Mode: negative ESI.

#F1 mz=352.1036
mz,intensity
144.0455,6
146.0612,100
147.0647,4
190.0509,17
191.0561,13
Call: Ion C16H18NO8-, likely [M-H]- of C16H19NO8; structure open. Estimated probability 0.99. CE 27.5.
Peaks: 191.0561: C7H11O6-; 190.0509: C10H8NO3-; 146.0612: C9H8NO-; 144.0455: C9H6NO-

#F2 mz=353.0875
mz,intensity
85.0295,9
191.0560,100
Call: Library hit: Chlorogenic Acid; C16H18O9; [M-H]-; O=C(C=Cc1ccc(O)c(O)c1)OC1CC(O)(C(=O)O)CC(O)C1O. The isomer 1-Caffeoylquinic acid (O=C(C=Cc1ccc(O)c(O)c1)OC1(C(=O)O)CC(O)C(O)C(O)C1) fits about as well. Class: Organic oxygen compounds > Organooxygen compounds. CE 27.5.
Peaks: 191.0560: C7H11O6-; 85.0295: C4H5O2-

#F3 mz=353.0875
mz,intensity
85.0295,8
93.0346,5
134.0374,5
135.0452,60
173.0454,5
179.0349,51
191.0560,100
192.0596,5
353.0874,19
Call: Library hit: Chlorogenic Acid; C16H18O9; [M-H]-; OC1(C(=O)O)CC(O)C(O)C(OC(=O)C=Cc2ccc(O)c(O)c2)C1. Class: Organic oxygen compounds > Organooxygen compounds. CE 27.5.
Peaks: 353.0874: C16H17O9- (precursor); 191.0560: C7H11O6- quinate; 179.0349: C9H7O4- caffeate; 173.0454: C7H9O5- (*C1CC(O)(C(=O)O)CC(O)C1O); 135.0452: C8H7O2- (*C=Cc1ccc(O)c(O)c1); 93.0346: C6H5O-; 85.0295: C4H5O2-

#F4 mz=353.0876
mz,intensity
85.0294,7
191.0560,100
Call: Neutral formula C16H18O9 ([M-H]-); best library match Chlorogenic Acid, SMILES O=C(C=Cc1ccc(O)c(O)c1)OC1CC(O)(C(=O)O)CC(O)C1O. Alternative with the same formula: 1-Caffeoylquinic acid (O=C(C=Cc1ccc(O)c(O)c1)OC1(C(=O)O)CC(O)C(O)C(O)C1). Class: Organic oxygen compounds / Organooxygen compounds. CE 27.5.
Peaks: 191.0560: C7H11O6-; 85.0294: C4H5O2-

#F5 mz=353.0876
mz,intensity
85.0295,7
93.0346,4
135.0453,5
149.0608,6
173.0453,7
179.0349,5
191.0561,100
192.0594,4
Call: Chlorogenic Acid, O=C(C=Cc1ccc(O)c(O)c1)OC1CC(O)(C(=O)O)CC(O)C1O; C16H18O9, [M-H]-. No standard was run. Likely class: Organooxygen compounds. Estimated probability 0.90. CE 27.5.
Possible structures for C16H18O9 [M-H]- (probability): Chlorogenic Acid, O=C(C=Cc1ccc(O)c(O)c1)OC1CC(O)(C(=O)O)CC(O)C1O, p=0.90; none of these, p=0.10
Peaks: 191.0561: C7H11O6- quinate; 179.0349: C9H7O4- caffeate; 173.0453: C7H9O5- (*C1CC(O)(C(=O)O)CC(O)C1O); 149.0608: C9H9O2-; 135.0453: C8H7O2- (*C=Cc1ccc(O)c(O)c1); 93.0346: C6H5O-; 85.0295: C4H5O2-

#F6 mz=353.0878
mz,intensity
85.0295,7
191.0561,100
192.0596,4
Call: Chlorogenic Acid, C16H18O9, [M-H]-, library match (level 2). SMILES O=C(C=Cc1ccc(O)c(O)c1)OC1CC(O)(C(=O)O)CC(O)C1O Ambiguous: 1-Caffeoylquinic acid (O=C(C=Cc1ccc(O)c(O)c1)OC1(C(=O)O)CC(O)C(O)C(O)C1) fits too. Compound class: Organooxygen compounds. CE 27.5.
Peaks: 191.0561: C7H11O6-; 85.0295: C4H5O2-

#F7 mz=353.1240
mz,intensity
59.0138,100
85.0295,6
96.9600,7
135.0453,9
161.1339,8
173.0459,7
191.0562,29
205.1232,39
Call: The ion is C17H21O8-. Estimated probability 0.99. CE 27.5.
Peaks: 205.1232: C13H17O2-; 191.0562: C7H11O6-; 173.0459: C7H9O5-; 161.1339: C12H17-; 135.0453: C8H7O2-; 85.0295: C4H5O2-; 59.0138: C2H3O2-

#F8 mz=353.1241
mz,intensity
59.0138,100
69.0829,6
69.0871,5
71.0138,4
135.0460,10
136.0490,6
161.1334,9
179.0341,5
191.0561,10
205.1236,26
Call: The ion is C17H21O8-. Estimated probability 0.99. CE 27.5.
Peaks: 205.1236: C13H17O2-; 191.0561: C7H11O6-; 179.0341: C9H7O4-; 161.1334: C12H17-; 135.0460: C8H7O2-; 71.0138: C3H3O2-; 59.0138: C2H3O2-

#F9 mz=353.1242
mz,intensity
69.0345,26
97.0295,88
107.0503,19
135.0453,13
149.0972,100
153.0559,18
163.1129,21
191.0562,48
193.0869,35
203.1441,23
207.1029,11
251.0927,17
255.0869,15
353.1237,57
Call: Ion C17H21O8-, likely [M-H]- of C17H22O8; structure open. Estimated probability 0.92. CE 27.5.
Peaks: 353.1237: C17H21O8- (precursor); 255.0869: C12H15O6- (C5H6O2 lost); 251.0927: C13H15O5-; 207.1029: C12H15O3-; 203.1441: C14H19O-; 193.0869: C11H13O3-; 191.0562: C7H11O6-; 163.1129: C11H15O-; 153.0559: C8H9O3-; 149.0972: C10H13O-; 135.0453: C8H7O2-; 107.0503: C7H7O-; 97.0295: C5H5O2-; 69.0345: C4H5O-

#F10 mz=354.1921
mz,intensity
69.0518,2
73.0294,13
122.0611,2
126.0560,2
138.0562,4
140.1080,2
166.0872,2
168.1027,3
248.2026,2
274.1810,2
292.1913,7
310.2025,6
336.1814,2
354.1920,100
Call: The ion is C18H28NO6-. Estimated probability 0.99. CE 27.5.
Peaks: 354.1920: C18H28NO6- (precursor); 336.1814: C18H26NO5- (H2O lost); 310.2025: C17H28NO4- (CO2 lost); 292.1913: C17H26NO3- (CH2O3 lost); 274.1810: C17H24NO2- (CH4O4 lost); 248.2026: C16H26NO-; 168.1027: C9H14NO2-; 166.0872: C9H12NO2-; 140.1080: C8H14NO-; 138.0562: C7H8NO2-; 126.0560: C6H8NO2-; 122.0611: C7H8NO-; 73.0294: C3H5O2-

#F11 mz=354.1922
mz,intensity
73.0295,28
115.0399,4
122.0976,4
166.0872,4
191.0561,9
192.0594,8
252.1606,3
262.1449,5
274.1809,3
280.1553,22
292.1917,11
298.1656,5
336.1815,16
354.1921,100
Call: The ion is C18H28NO6-. Estimated probability 1.00. CE 27.5.
Peaks: 354.1921: C18H28NO6- (precursor); 336.1815: C18H26NO5- (H2O lost); 298.1656: C15H24NO5- (C3H4O lost); 292.1917: C17H26NO3- (CH2O3 lost); 280.1553: C15H22NO4- (C3H6O2 lost); 274.1809: C17H24NO2- (CH4O4 lost); 262.1449: C15H20NO3- (C3H8O3 lost); 252.1606: C14H22NO3-; 191.0561: C7H11O6-; 166.0872: C9H12NO2-; 122.0976: C8H12N-; 115.0399: C5H7O3-; 73.0295: C3H5O2-

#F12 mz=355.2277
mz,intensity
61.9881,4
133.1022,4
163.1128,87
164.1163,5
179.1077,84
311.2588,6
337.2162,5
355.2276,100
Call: Ion C23H31O3-, likely [M-H]- of C23H32O3; structure open. Likely class: Benzene and substituted derivatives. Estimated probability 0.98. CE 27.5.
Possible structures for C23H32O3 [M-H]- (probability): Cc1cc(Cc2cc(C)cc(C(C)(C)CO)c2O)c(O)c(C(C)(C)C)c1 (in silico), p=0.07; Cc1cc(Cc2cc(CO)cc(C(C)(C)C)c2O)c(O)c(C(C)(C)C)c1 (in silico), p=0.06; none of these, p=0.87
Peaks: 355.2276: C23H31O3- (precursor); 179.1077: C11H15O2-; 163.1128: C11H15O-; 133.1022: C10H13-

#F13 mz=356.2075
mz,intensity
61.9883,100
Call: The ion is C18H30NO6-. Estimated probability 0.90. CE 27.5.

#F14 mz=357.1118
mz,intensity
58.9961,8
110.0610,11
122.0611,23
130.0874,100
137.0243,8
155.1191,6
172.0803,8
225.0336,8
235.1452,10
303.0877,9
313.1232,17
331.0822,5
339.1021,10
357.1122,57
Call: Ion C15H21N2O6S-, likely [M-H]- of C15H22N2O6S; structure open. Likely class: Carboxylic acids and derivatives. Estimated probability 0.96. CE 27.5.
Peaks: 357.1122: C15H21N2O6S- (precursor); 339.1021: C15H19N2O5S- (H2O lost); 313.1232: C14H21N2O4S- (CO2 lost); 235.1452: C13H19N2O2-; 225.0336: C9H9N2O3S-; 172.0803: C8H14NOS-; 155.1191: C8H15N2O-; 137.0243: C7H5O3-; 130.0874: C6H12NO2-; 122.0611: C7H8NO-; 110.0610: C6H8NO-; 58.9961: C2H3S-

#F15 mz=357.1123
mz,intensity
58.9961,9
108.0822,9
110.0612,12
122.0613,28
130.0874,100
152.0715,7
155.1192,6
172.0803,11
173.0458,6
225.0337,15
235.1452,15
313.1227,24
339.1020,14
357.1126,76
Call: Ion C15H21N2O6S-, likely [M-H]- of C15H22N2O6S; structure open. Likely class: Carboxylic acids and derivatives. Estimated probability 0.98. CE 27.5.
Peaks: 357.1126: C15H21N2O6S- (precursor); 339.1020: C15H19N2O5S- (H2O lost); 313.1227: C14H21N2O4S- (CO2 lost); 235.1452: C13H19N2O2-; 225.0337: C9H9N2O3S-; 173.0458: C7H9O5-; 172.0803: C8H14NOS-; 155.1192: C8H15N2O-; 152.0715: C8H10NO2-; 130.0874: C6H12NO2-; 122.0613: C7H8NO-; 110.0612: C6H8NO-; 108.0822: C7H10N-; 58.9961: C2H3S-

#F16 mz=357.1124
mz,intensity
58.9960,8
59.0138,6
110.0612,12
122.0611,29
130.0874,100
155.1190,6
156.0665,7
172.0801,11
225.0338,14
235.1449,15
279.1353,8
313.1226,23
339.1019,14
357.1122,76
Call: Ion C15H21N2O6S-, likely [M-H]- of C15H22N2O6S; structure open. Likely class: Carboxylic acids and derivatives. Estimated probability 0.99. CE 27.5.
Peaks: 357.1122: C15H21N2O6S- (precursor); 339.1019: C15H19N2O5S- (H2O lost); 313.1226: C14H21N2O4S- (CO2 lost); 279.1353: C14H19N2O4- (CH2O2S lost); 235.1449: C13H19N2O2-; 225.0338: C9H9N2O3S-; 172.0801: C8H14NOS-; 156.0665: C7H10NO3-; 155.1190: C8H15N2O-; 130.0874: C6H12NO2-; 122.0611: C7H8NO-; 110.0612: C6H8NO-; 59.0138: C2H3O2-; 58.9960: C2H3S-

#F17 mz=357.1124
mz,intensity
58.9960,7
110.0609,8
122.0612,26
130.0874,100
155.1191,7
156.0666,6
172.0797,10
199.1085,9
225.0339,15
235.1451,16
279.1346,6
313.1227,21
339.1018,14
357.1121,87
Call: Ion C15H21N2O6S-, likely [M-H]- of C15H22N2O6S; structure open. Likely class: Carboxylic acids and derivatives. Estimated probability 0.99. CE 27.5.
Peaks: 357.1121: C15H21N2O6S- (precursor); 339.1018: C15H19N2O5S- (H2O lost); 313.1227: C14H21N2O4S- (CO2 lost); 279.1346: C14H19N2O4- (CH2O2S lost); 235.1451: C13H19N2O2-; 225.0339: C9H9N2O3S-; 199.1085: C9H15N2O3-; 172.0797: C8H14NOS-; 156.0666: C7H10NO3-; 155.1191: C8H15N2O-; 130.0874: C6H12NO2-; 122.0612: C7H8NO-; 110.0609: C6H8NO-; 58.9960: C2H3S-

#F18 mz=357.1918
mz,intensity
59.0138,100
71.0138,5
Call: Ion C18H29O7-, likely [M-H]- of C18H30O7; structure open. Estimated probability 0.96. CE 27.5.
Peaks: 71.0138: C3H3O2-; 59.0138: C2H3O2-

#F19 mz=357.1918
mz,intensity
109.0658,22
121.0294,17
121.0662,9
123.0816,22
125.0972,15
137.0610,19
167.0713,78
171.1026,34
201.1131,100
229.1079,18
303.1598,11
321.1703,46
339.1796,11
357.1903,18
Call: Ion C18H29O7-, likely [M-H]- of C18H30O7; structure open. Estimated probability 0.99. CE 27.5.
Peaks: 357.1903: C18H29O7- (precursor); 321.1703: C18H25O5- (2 H2O lost); 303.1598: C18H23O4- (3 H2O lost); 229.1079: C11H17O5-; 201.1131: C10H17O4-; 171.1026: C9H15O3-; 167.0713: C9H11O3-; 137.0610: C8H9O2-; 125.0972: C8H13O-; 123.0816: C8H11O-; 121.0662: C8H9O-; 121.0294: C7H5O2-; 109.0658: C7H9O-

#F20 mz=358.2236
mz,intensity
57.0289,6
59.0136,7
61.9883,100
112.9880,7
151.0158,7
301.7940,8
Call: The ion is C18H32NO6-. Estimated probability 0.92. CE 27.5.
Peaks: 112.9880: C4HO4-; 59.0136: C2H3O2-

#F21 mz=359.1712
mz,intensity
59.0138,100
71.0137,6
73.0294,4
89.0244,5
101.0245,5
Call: The ion is C17H27O8-. Estimated probability 0.96. CE 27.5.
Peaks: 101.0245: C4H5O3-; 89.0244: C3H5O3-; 73.0294: C3H5O2-; 71.0137: C3H3O2-; 59.0138: C2H3O2-

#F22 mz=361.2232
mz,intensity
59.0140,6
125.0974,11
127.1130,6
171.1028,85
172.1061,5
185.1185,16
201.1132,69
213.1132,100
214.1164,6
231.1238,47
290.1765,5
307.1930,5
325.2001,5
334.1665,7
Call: Ion C18H33O7-, likely [M-H]- of C18H34O7; structure open. Likely class: Fatty Acyls. Estimated probability 0.97. CE 27.5.
Possible structures for C18H34O7 [M-H]- (probability): CCC=CCC(O)C(O)C(O)C(O)C(O)CCCCCCCC(=O)O (in silico), p=0.13; none of these, p=0.87
Peaks: 231.1238: C11H19O5-; 213.1132: C11H17O4-; 201.1132: C10H17O4-; 185.1185: C10H17O3-; 171.1028: C9H15O3-; 127.1130: C8H15O-; 125.0974: C8H13O-; 59.0140: C2H3O2-

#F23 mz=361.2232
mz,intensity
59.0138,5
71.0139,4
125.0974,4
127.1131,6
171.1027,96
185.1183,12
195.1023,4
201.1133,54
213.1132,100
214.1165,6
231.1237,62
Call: Ion C18H33O7-, likely [M-H]- of C18H34O7; structure open. Likely class: Fatty Acyls. Estimated probability 0.98. CE 27.5.
Possible structures for C18H34O7 [M-H]- (probability): CCC=CCC(O)C(O)C(O)C(O)C(O)CCCCCCCC(=O)O (in silico), p=0.13; none of these, p=0.87
Peaks: 231.1237: C11H19O5-; 213.1132: C11H17O4-; 201.1133: C10H17O4-; 195.1023: C11H15O3-; 185.1183: C10H17O3-; 171.1027: C9H15O3-; 127.1131: C8H15O-; 125.0974: C8H13O-; 71.0139: C3H3O2-; 59.0138: C2H3O2-

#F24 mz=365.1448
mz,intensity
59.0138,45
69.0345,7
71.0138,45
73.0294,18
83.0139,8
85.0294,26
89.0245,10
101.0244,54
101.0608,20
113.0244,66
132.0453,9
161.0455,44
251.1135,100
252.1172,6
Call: The ion is C15H25O10-. Estimated probability 0.96. CE 27.5.
Peaks: 251.1135: C10H19O7-; 161.0455: C6H9O5-; 113.0244: C5H5O3-; 101.0608: C5H9O2-; 101.0244: C4H5O3-; 89.0245: C3H5O3-; 85.0294: C4H5O2-; 83.0139: C4H3O2-; 73.0294: C3H5O2-; 71.0138: C3H3O2-; 69.0345: C4H5O-; 59.0138: C2H3O2-

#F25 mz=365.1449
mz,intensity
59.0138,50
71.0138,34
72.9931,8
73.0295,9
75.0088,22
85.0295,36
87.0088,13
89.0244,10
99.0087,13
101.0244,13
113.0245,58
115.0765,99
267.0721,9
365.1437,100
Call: Ion C15H25O10-, likely [M-H]- of C15H26O10; structure open. Likely class: Fatty Acyls. Estimated probability 0.98. CE 27.5.
Peaks: 365.1437: C15H25O10- (precursor); 267.0721: C9H15O9- (C6H10O lost); 115.0765: C6H11O2-; 113.0245: C5H5O3-; 101.0244: C4H5O3-; 99.0087: C4H3O3-; 89.0244: C3H5O3-; 87.0088: C3H3O3-; 85.0295: C4H5O2-; 75.0088: C2H3O3-; 73.0295: C3H5O2-; 72.9931: C2HO3-; 71.0138: C3H3O2-; 59.0138: C2H3O2-

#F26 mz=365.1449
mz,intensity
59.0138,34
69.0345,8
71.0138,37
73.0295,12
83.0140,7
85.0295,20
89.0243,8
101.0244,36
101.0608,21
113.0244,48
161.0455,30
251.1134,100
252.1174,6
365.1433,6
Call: The ion is C15H25O10-. Estimated probability 0.96. CE 27.5.
Peaks: 365.1433: C15H25O10- (precursor); 251.1134: C10H19O7-; 161.0455: C6H9O5-; 113.0244: C5H5O3-; 101.0608: C5H9O2-; 101.0244: C4H5O3-; 89.0243: C3H5O3-; 85.0295: C4H5O2-; 83.0140: C4H3O2-; 73.0295: C3H5O2-; 71.0138: C3H3O2-; 69.0345: C4H5O-; 59.0138: C2H3O2-

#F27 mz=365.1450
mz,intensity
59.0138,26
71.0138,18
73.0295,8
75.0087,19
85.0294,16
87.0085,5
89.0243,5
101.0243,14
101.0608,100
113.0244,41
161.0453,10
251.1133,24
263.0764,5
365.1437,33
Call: The ion is C15H25O10-. Estimated probability 1.00. CE 27.5.
Peaks: 365.1437: C15H25O10- (precursor); 263.0764: C10H15O8-; 251.1133: C10H19O7-; 161.0453: C6H9O5-; 113.0244: C5H5O3-; 101.0608: C5H9O2-; 101.0243: C4H5O3-; 89.0243: C3H5O3-; 87.0085: C3H3O3-; 85.0294: C4H5O2-; 75.0087: C2H3O3-; 73.0295: C3H5O2-; 71.0138: C3H3O2-; 59.0138: C2H3O2-

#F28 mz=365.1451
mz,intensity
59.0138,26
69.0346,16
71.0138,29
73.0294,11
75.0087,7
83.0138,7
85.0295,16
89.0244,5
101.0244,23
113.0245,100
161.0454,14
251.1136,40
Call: The ion is C15H25O10-. Estimated probability 0.96. CE 27.5.
Peaks: 251.1136: C10H19O7-; 161.0454: C6H9O5-; 113.0245: C5H5O3-; 101.0244: C4H5O3-; 89.0244: C3H5O3-; 85.0295: C4H5O2-; 83.0138: C4H3O2-; 75.0087: C2H3O3-; 73.0294: C3H5O2-; 71.0138: C3H3O2-; 69.0346: C4H5O-; 59.0138: C2H3O2-

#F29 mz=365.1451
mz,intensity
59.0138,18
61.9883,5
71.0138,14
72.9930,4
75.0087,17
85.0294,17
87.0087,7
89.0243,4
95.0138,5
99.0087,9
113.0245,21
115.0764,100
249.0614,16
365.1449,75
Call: Ion C15H25O10-, likely [M-H]- of C15H26O10; structure open. Likely class: Fatty Acyls. Estimated probability 0.99. CE 27.5.
Peaks: 365.1449: C15H25O10- (precursor); 249.0614: C9H13O8-; 115.0764: C6H11O2-; 113.0245: C5H5O3-; 99.0087: C4H3O3-; 95.0138: C5H3O2-; 89.0243: C3H5O3-; 87.0087: C3H3O3-; 85.0294: C4H5O2-; 75.0087: C2H3O3-; 72.9930: C2HO3-; 71.0138: C3H3O2-; 59.0138: C2H3O2-

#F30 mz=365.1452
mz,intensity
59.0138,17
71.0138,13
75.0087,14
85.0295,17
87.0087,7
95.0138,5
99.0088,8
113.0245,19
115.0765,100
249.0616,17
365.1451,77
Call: Ion C15H25O10-, likely [M-H]- of C15H26O10; structure open. Likely class: Fatty Acyls. Estimated probability 0.99. CE 27.5.
Peaks: 365.1451: C15H25O10- (precursor); 249.0616: C9H13O8-; 115.0765: C6H11O2-; 113.0245: C5H5O3-; 99.0088: C4H3O3-; 95.0138: C5H3O2-; 87.0087: C3H3O3-; 85.0295: C4H5O2-; 75.0087: C2H3O3-; 71.0138: C3H3O2-; 59.0138: C2H3O2-

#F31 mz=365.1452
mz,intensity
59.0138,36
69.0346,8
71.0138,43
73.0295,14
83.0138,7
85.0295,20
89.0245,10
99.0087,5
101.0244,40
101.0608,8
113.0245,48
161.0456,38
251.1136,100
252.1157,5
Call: The ion is C15H25O10-. Estimated probability 0.96. CE 27.5.
Peaks: 251.1136: C10H19O7-; 161.0456: C6H9O5-; 113.0245: C5H5O3-; 101.0608: C5H9O2-; 101.0244: C4H5O3-; 99.0087: C4H3O3-; 89.0245: C3H5O3-; 85.0295: C4H5O2-; 83.0138: C4H3O2-; 73.0295: C3H5O2-; 71.0138: C3H3O2-; 69.0346: C4H5O-; 59.0138: C2H3O2-

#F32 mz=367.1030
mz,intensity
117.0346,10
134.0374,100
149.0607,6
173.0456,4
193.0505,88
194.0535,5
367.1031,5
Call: Level 2: 3-O-Feruloylquinic acid | C17H20O9 | [M-H]- | COc1cc(C=CC(=O)OC2CC(O)(C(=O)O)CC(O)C2O)ccc1O. Class: Organooxygen compounds. CE 27.5.
Peaks: 367.1031: C17H19O9- (precursor); 193.0505: C10H9O4- (*OC(=O)C=Cc1ccc(O)c(OC)c1); 173.0456: C7H9O5- (*C1CC(O)(C(=O)O)CC(O)C1O); 149.0607: C9H9O2- (*C=Cc1ccc(O)c(OC)c1); 134.0374: C8H6O2-•; 117.0346: C8H5O-

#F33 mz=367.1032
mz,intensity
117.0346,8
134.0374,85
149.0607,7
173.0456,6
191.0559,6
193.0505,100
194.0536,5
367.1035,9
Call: C17H20O9, seen as [M-H]-. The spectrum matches 3-O-Feruloylquinic acid, COc1cc(C=CC(=O)OC2CC(O)(C(=O)O)CC(O)C2O)ccc1O (MSI level 2). Isomers are not excluded. Class: Organooxygen compounds. CE 27.5.
Peaks: 367.1035: C17H19O9- (precursor); 193.0505: C10H9O4- (*OC(=O)C=Cc1ccc(O)c(OC)c1); 191.0559: C7H11O6- quinate; 173.0456: C7H9O5- (*C1CC(O)(C(=O)O)CC(O)C1O); 149.0607: C9H9O2- (*C=Cc1ccc(O)c(OC)c1); 134.0374: C8H6O2-•; 117.0346: C8H5O-

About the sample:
Organism listed for the study: Stemona japonica
Acquired on: Q Exactive
Data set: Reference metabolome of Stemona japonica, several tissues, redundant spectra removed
